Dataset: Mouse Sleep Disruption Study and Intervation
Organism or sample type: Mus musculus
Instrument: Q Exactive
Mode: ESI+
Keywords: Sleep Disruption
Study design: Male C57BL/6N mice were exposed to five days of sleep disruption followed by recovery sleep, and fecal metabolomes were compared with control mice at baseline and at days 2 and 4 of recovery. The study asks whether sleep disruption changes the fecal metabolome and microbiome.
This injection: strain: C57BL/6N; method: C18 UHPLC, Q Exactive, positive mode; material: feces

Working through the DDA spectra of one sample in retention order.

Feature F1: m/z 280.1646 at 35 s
70.065 6 C4H8N+
72.081 19 C4H10N+
84.081 100 C5H10N+
86.096 6 C5H12N+
116.071 5 C5H10NO2+
120.081 7 C8H10N+
123.079 9
132.081 5 C9H10N+
136.075 7 C8H10NO+
143.118 13 C7H15N2O+
176.070 32 C10H10NO2+
235.107 13 C12H15N2O3+ (C2H7N lost)
262.154 5 C14H20N3O2+ (H2O lost)
280.165 16 precursor
Which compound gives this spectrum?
Composition C14H22N3O3+; not identified further. Confidence 0.95.

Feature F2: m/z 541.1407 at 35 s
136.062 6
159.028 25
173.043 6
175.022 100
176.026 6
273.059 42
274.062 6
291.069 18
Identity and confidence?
Not annotated.

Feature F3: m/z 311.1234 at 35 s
70.065 38
84.044 37 C4H6NO+
84.081 10
123.044 19 C7H7O2+
126.055 10
130.050 16 C5H8NO3+
136.076 88 C8H10NO+
147.044 14 C9H7O2+
165.054 100 C9H9O3+
182.081 87 C9H12NO3+
202.086 11 C12H12NO2+
213.123 30
294.096 10 C14H16NO6+ (NH3 lost)
311.122 10 precursor
What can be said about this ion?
Formula C14H18N2O6, ion [M+H]+. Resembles Glutamyltyrosine (OC(=O)C(N)CCC(O)=NC(Cc1ccc(O)cc1)C(=O)O) but not peak for peak; possibly an isomer. The isomer alpha-Glutamyl-Tyrosine (NC(CCC(=O)O)C(=O)NC(Cc1ccc(O)cc1)C(=O)O) fits about as well.

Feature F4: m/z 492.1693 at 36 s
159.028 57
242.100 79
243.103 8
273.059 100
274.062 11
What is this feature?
Not annotated.

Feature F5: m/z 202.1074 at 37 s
72.081 14 C4H10N+
86.096 82 C5H12N+
132.102 100 C6H14NO2+ (C3H2O2 lost)
142.086 4 C7H12NO2+ (C2H4O2 lost)
146.081 12 C6H12NO3+ (C3H4O lost)
157.133 22
184.097 6 C9H14NO3+ (H2O lost)
202.107 13 precursor
What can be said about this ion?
Composition C9H16NO4+; not identified further. Class: Carboxylic acids and derivatives. Confidence 0.95.

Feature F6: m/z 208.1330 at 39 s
60.081 14 C3H10N+
72.081 4 C4H10N+
84.081 4 C5H10N+
84.960 11
86.096 4 C5H12N+
103.054 14 C8H7+
107.049 12 C7H7O+
125.986 3
129.102 5
131.049 35 C9H7O+ (C3H11NO lost)
143.997 5
149.060 15 C9H9O2+ (C3H9N lost)
184.969 4
208.133 100 precursor
Which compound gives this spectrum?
Composition C12H18NO2+; not identified further. Confidence 1.00.

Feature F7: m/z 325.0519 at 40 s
70.065 11
84.081 8
86.096 10
105.070 6
116.016 10 C4H6NOS+
122.027 12 C3H8NO2S+
146.027 6 C5H8NO2S+
162.022 100 C5H8NO3S+
163.025 7
164.037 25 C5H10NO3S+
213.123 11
237.036 7 C7H13N2O3S2+ (C3H4O3 lost)
279.046 9 C9H15N2O4S2+ (CH2O2 lost)
283.041 6 C8H15N2O5S2+ (C2H2O lost)
Which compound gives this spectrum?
Formula C10H16N2O6S2, ion [M+H]+. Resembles N,N'-Diacetyl-L-cystine (CC(=O)NC(CSSCC(NC(C)=O)C(=O)O)C(=O)O) but not peak for peak; possibly an isomer.

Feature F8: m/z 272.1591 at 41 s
70.065 22 C4H8N+
72.081 21 C4H10N+
84.044 5 C4H6NO+
84.081 8 C5H10N+
86.097 17 C5H12N+
116.070 100 C5H10NO2+
117.074 5
129.102 45 C6H13N2O+
130.086 6 C6H12NO2+
153.066 11 C7H9N2O2+
157.097 7 C7H13N2O2+
159.028 21 C4H5N3O4+•
171.076 21 C7H11N2O3+
227.103 6 C10H15N2O4+ (C2H7N lost)
Best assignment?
Ion C12H22N3O4+, likely [M+H]+ of C12H21N3O4; structure open. Confidence 0.95.

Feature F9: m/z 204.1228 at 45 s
60.045 28 C2H6NO+
69.070 27 C5H9+
84.044 22 C4H6NO+
84.960 13
86.096 100 C5H12N+
100.039 62 C4H6NO2+
101.023 13 C4H5O3+
126.055 37 C6H8NO2+ (C3H10O2 lost)
128.951 19
132.102 28 C6H14NO2+ (C3H4O2 lost)
138.055 35 C7H8NO2+ (C2H10O2 lost)
163.940 25
168.102 13 C9H14NO2+ (2 H2O lost)
186.112 74 C9H16NO3+ (H2O lost)
What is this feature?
Composition C9H18NO4+; not identified further. Confidence 1.00.

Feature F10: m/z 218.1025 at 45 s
60.045 12 C2H6NO+
71.049 16 C4H7O+
72.081 6 C4H10N+
84.044 34 C4H6NO+
86.096 8 C5H12N+
102.055 25 C4H8NO2+
130.050 100 C5H8NO3+ (C4H8O2 lost)
132.102 13 C6H14NO2+ (C3H2O3 lost)
148.060 57 C5H10NO4+ (C4H6O lost)
154.941 6
172.942 11
172.952 12
190.951 7
194.944 14
Identity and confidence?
Ion C9H16NO5+, likely [M+H]+ of C9H15NO5; structure open. Confidence 0.95.
Possible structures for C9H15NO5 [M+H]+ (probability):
- 2-(butanoylamino)pentanedioic acid, CCCC(=O)NC(CCC(=O)O)C(=O)O, p=0.42
- other, p=0.58

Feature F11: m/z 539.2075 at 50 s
84.044 15 C4H6NO+
96.044 7
98.060 4
108.044 13 C6H6NO+
126.055 100 C6H8NO2+
138.055 75 C7H8NO2+
168.065 68 C8H10NO3+
169.068 4
186.077 5
228.088 14 C10H14NO5+
246.097 59 C10H16NO6+ (*C1OC(COC(C)=O)C(O)C(O)C1NC(C)=O)
264.106 4
Best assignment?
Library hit: (DAG)(NAM)-None; C21H34N2O14; [M+H]+; CC(=O)NC1C(OC2C(CO)OC(O)C(NC(C)=O)C2OC(C)C(=O)O)OC(COC(C)=O)C(O)C1O.

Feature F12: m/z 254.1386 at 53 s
57.070 5 C4H9+
60.045 14 C2H6NO+
84.081 6 C5H10N+
105.070 50 C8H9+
106.073 4
120.081 23 C8H10N+
129.102 5
134.097 7 C9H12N+
166.086 25 C9H12NO2+ (C4H8O2 lost)
213.922 8
218.117 5 C13H16NO2+ (2 H2O lost)
236.128 100 C13H18NO3+ (H2O lost)
237.131 19
254.139 11 precursor
What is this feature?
Ion C13H20NO4+, likely [M+H]+ of C13H19NO4; structure open. Confidence 0.95.

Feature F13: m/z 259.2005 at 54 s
72.081 11 C4H10N+
84.081 100 C5H10N+
86.097 54 C5H12N+
101.071 47 C4H9N2O+
129.066 29 C5H9N2O2+
129.102 10 C6H13N2O+
130.086 76 C6H12NO2+
132.102 42 C6H14NO2+
143.118 10 C7H15N2O+
189.123 8 C8H17N2O3+ (C5H10 lost)
196.169 14 C12H22NO+ (CH5NO2 lost)
242.150 4
259.201 41 precursor
Best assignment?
Ion C13H27N2O3+, likely [M+H]+ of C13H26N2O3; structure open. Confidence 0.95.

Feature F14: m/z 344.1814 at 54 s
70.065 59 C4H8N+
72.081 28 C4H10N+
84.081 15 C5H10N+
86.096 63 C5H12N+
105.033 9 C7H5O+
110.071 5 C5H8N3+
116.071 100 C5H10NO2+
129.102 18 C6H13N2O+
163.075 9 C10H11O2+
183.112 14 C9H15N2O2+
183.148 9 C10H19N2O+
201.124 11 C9H17N2O3+
229.118 12 C10H17N2O4+
231.097 55 C9H15N2O5+
What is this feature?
Ion C15H26N3O6+, likely [M+H]+ of C15H25N3O6; structure open. Class: Polypeptides. Confidence 0.98.
Possible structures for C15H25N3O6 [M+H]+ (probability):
- Ile-Asp-Pro, CCC(C)C(N)C(=O)NC(CC(=O)O)C(=O)N1CCCC1C(=O)O, p=0.49
- Leu-Asp-Pro, CC(C)CC(N)C(=O)NC(CC(=O)O)C(=O)N1CCCC1C(=O)O, p=0.11
- other, p=0.40

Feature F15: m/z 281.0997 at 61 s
72.081 10 C4H10N+
84.081 13 C5H10N+
86.097 13
88.039 14 C3H6NO2+
120.066 13 C4H10NO3+
120.081 69
129.102 9
136.062 100 C5H6N5+
162.041 81 C6H4N5O+
166.086 57
175.087 12
177.102 9
200.071 12
281.099 16 precursor
Annotation?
Ion C10H13N6O4+, likely [M+H]+ of C10H12N6O4; structure open. Confidence 0.97.
Possible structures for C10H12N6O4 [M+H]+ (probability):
- 3-hydroxy-2-(7H-purin-6-ylcarbamoylamino)butanoic acid, CC(O)C(NC(=O)Nc1ncnc2nc[nH]c12)C(=O)O, p=0.47
- other, p=0.53

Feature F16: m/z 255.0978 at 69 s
70.065 36 C4H8N+
84.960 18
116.071 40 C5H10NO2+
120.081 67 C8H10N+
147.092 43 C9H11N2+
148.076 24 C9H10NO+
164.071 91 C9H10NO2+ (C2H5NO3 lost)
191.082 100 C10H11N2O2+ (CH2O2 + H2O lost)
209.092 24 C10H13N2O3+ (CH2O2 lost)
213.923 22
232.928 34
236.129 18
250.939 16
255.098 25 precursor
What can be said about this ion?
Composition C11H15N2O5+; not identified further. Confidence 0.99.

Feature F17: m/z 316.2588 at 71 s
70.065 23 C4H8N+
72.081 100 C4H10N+
84.081 21 C5H10N+
84.960 25
86.097 26 C5H12N+
116.070 35 C5H10NO2+
149.060 94 C9H9O2+
173.128 19 C8H17N2O2+
228.160 93 C12H22NO3+ (C4H12N2 lost)
264.019 23
282.028 21
292.012 22
299.232 42 C16H31N2O3+ (NH3 lost)
316.259 96 precursor
Which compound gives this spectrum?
Level 4: C16H33N3O3 | [M+H]+.

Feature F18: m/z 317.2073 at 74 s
70.065 12 C4H8N+
72.081 13 C4H10N+
82.065 9 C5H8N+
84.081 100 C5H10N+
86.097 18 C5H12N+
98.096 17 C6H12N+
116.071 16 C5H10NO2+
128.071 62 C6H10NO2+
130.086 53 C6H12NO2+
142.086 24 C7H12NO2+
173.128 8 C8H17N2O2+
203.103 28 C8H15N2O4+
299.231 13
317.208 21 precursor
Identity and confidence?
Ion C15H29N2O5+, likely [M+H]+ of C15H28N2O5; structure open. Class: Carboxylic acids and derivatives. Confidence 0.85.

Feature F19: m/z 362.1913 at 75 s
57.070 33 C4H9+
74.060 35 C3H8NO+
84.081 20 C5H10N+
86.096 46 C5H12N+
132.102 37 C6H14NO2+
140.071 36 C7H10NO2+
149.023 28 C8H5O3+
168.065 20 C8H10NO3+
200.127 23 C10H18NO3+
203.102 100 C8H15N2O4+
231.098 59 C9H15N2O5+
232.928 18
307.164 20
309.179 28
Which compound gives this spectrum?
Ion C15H28N3O7+, likely [M+H]+ of C15H27N3O7; structure open. Confidence 0.95.

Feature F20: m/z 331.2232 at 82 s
70.065 7 C4H8N+
72.081 6 C4H10N+
84.081 97 C5H10N+
85.084 5
86.097 13 C5H12N+
116.071 16 C5H10NO2+
123.044 6
130.086 100 C6H12NO2+
131.089 6
149.060 15
187.144 17
268.190 21 C15H26NO3+ (CH5NO2 lost)
269.194 5
331.222 66 precursor
What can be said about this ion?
Level 3: related to the [M+H]+ ion of Lys-C8:0, CCCCCCCC(=O)NC(CCCCN)C(=O)O, with +C2H2O2 (+58.0055 Da). Ion C16H31N2O5+, neutral C16H30N2O5. The formula is firmer than the structure.
